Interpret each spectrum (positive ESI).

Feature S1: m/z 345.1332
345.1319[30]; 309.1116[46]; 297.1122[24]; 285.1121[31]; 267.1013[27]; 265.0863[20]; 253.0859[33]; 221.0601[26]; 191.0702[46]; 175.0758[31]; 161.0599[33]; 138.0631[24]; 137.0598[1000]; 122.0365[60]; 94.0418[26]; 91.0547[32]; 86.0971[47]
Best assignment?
C19H21O6+; most likely C19H20O6 as [M+H]+. No structure assigned. (p = 0.71). Collision energy 27.5.
Fragment ions: 137.0598: C8H9O2+; 191.0702: C11H11O3+; 345.1319: precursor

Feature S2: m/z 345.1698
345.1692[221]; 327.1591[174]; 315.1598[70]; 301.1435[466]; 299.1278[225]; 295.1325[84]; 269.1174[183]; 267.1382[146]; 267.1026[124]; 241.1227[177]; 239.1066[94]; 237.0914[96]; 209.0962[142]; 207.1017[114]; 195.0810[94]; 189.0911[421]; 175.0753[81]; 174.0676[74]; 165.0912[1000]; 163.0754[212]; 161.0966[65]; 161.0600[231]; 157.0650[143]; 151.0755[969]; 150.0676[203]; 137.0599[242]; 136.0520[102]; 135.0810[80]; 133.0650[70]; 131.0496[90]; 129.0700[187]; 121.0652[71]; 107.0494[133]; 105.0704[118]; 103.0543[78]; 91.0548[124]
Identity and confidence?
C20H25O5+; most likely C20H24O5 as [M+H]+. No structure assigned. (p = 0.84). Collision energy 27.5.
Fragment ions: 91.0548: C7H7+; 103.0543: C8H7+; 105.0704: C8H9+; 107.0494: C7H7O+; 121.0652: C8H9O+; 129.0700: C10H9+; 131.0496: C9H7O+; 133.0650: C9H9O+; 135.0810: C9H11O+; 136.0520: C8H8O2+•; 137.0599: C8H9O2+; 150.0676: C9H10O2+•; 151.0755: C9H11O2+; 157.0650: C11H9O+; 161.0600: C10H9O2+; 161.0966: C11H13O+; 163.0754: C10H11O2+; 165.0912: C10H13O2+; 175.0753: C11H11O2+; 189.0911: C12H13O2+; 195.0810: C14H11O+; 207.1017: C12H15O3+; 209.0962: C15H13O+; 239.1066: C16H15O2+; 241.1227: C16H17O2+; 267.1026: C17H15O3+; 267.1382: C18H19O2+; 269.1174: C17H17O3+; 295.1325: C19H19O3+; 299.1278: C18H19O4+; 301.1435: C18H21O4+; 315.1598: C19H23O4+; 327.1591: C20H23O4+; 345.1692: precursor
Structure candidates for C20H24O5 [M+H]+, most likely first: COc1ccc(C2Cc3cc(CCCO)cc(OC)c3O2)cc1OC, p=0.23; other, p=0.77

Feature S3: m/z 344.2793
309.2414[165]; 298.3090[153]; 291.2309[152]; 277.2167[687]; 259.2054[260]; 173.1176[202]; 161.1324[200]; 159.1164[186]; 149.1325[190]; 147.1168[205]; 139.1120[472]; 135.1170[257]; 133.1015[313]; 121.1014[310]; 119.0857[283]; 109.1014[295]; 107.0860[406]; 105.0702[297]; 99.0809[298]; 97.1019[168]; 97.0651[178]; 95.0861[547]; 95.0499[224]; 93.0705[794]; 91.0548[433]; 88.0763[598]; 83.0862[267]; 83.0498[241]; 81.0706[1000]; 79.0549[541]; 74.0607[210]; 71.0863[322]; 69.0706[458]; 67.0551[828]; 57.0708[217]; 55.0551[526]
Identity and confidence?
The ion is C19H38NO4+. Likely class: Fatty Acyls. (p = 1.00). Collision energy 27.5.
Fragment ions: 55.0551: C4H7+; 57.0708: C4H9+; 67.0551: C5H7+; 69.0706: C5H9+; 71.0863: C5H11+; 79.0549: C6H7+; 81.0706: C6H9+; 83.0498: C5H7O+; 83.0862: C6H11+; 91.0548: C7H7+; 93.0705: C7H9+; 95.0499: C6H7O+; 95.0861: C7H11+; 97.0651: C6H9O+; 97.1019: C7H13+; 99.0809: C6H11O+; 105.0702: C8H9+; 107.0860: C8H11+; 109.1014: C8H13+; 119.0857: C9H11+; 121.1014: C9H13+; 133.1015: C10H13+; 135.1170: C10H15+; 139.1120: C9H15O+; 147.1168: C11H15+; 149.1325: C11H17+; 159.1164: C12H15+; 161.1324: C12H17+; 173.1176: C9H17O3+; 259.2054: C18H27O+; 277.2167: C18H29O2+

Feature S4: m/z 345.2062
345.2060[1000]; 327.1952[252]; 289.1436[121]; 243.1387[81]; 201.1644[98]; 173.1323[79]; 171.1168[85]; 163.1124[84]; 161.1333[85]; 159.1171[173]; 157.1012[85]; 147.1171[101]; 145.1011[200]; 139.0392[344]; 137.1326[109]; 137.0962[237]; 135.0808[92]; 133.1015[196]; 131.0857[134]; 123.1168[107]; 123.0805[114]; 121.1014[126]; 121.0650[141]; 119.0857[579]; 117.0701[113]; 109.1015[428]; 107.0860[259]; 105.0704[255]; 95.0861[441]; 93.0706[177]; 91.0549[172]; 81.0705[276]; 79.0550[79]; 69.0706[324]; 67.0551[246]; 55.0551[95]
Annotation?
The ion is C21H29O4+. (p = 0.99). Collision energy 27.5.
Fragment ions: 55.0551: C4H7+; 67.0551: C5H7+; 69.0706: C5H9+; 79.0550: C6H7+; 81.0705: C6H9+; 91.0549: C7H7+; 93.0706: C7H9+; 95.0861: C7H11+; 105.0704: C8H9+; 107.0860: C8H11+; 109.1015: C8H13+; 117.0701: C9H9+; 119.0857: C9H11+; 121.0650: C8H9O+; 121.1014: C9H13+; 123.0805: C8H11O+; 123.1168: C9H15+; 131.0857: C10H11+; 133.1015: C10H13+; 135.0808: C9H11O+; 137.0962: C9H13O+; 137.1326: C10H17+; 139.0392: C7H7O3+; 145.1011: C11H13+; 147.1171: C11H15+; 157.1012: C12H13+; 159.1171: C12H15+; 161.1333: C12H17+; 163.1124: C11H15O+; 171.1168: C13H15+; 173.1323: C13H17+; 201.1644: C15H21+; 243.1387: C16H19O2+; 289.1436: C17H21O4+; 327.1952: C21H27O3+; 345.2060: precursor

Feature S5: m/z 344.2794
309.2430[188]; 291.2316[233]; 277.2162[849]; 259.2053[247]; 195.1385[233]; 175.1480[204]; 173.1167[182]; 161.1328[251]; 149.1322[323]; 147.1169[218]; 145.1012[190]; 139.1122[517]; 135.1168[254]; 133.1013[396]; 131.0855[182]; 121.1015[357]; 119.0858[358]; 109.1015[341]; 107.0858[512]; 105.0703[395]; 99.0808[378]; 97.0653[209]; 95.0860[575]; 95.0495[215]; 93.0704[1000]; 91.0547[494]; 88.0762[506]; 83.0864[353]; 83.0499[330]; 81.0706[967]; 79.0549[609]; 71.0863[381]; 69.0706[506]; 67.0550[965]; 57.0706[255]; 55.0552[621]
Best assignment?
The ion is C19H38NO4+. Likely class: Fatty Acyls. (p = 1.00). Collision energy 27.5.
Fragment ions: 55.0552: C4H7+; 57.0706: C4H9+; 67.0550: C5H7+; 69.0706: C5H9+; 71.0863: C5H11+; 79.0549: C6H7+; 81.0706: C6H9+; 83.0499: C5H7O+; 83.0864: C6H11+; 91.0547: C7H7+; 93.0704: C7H9+; 95.0495: C6H7O+; 95.0860: C7H11+; 97.0653: C6H9O+; 99.0808: C6H11O+; 105.0703: C8H9+; 107.0858: C8H11+; 109.1015: C8H13+; 119.0858: C9H11+; 121.1015: C9H13+; 131.0855: C10H11+; 133.1013: C10H13+; 135.1168: C10H15+; 139.1122: C9H15O+; 145.1012: C11H13+; 147.1169: C11H15+; 149.1322: C11H17+; 161.1328: C12H17+; 173.1167: C9H17O3+; 175.1480: C13H19+; 259.2053: C18H27O+; 277.2162: C18H29O2+; 291.2316: C19H31O2+; 309.2430: C19H33O3+

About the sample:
Study organism: Solidago canadensis
MS platform: Q Exactive
Study: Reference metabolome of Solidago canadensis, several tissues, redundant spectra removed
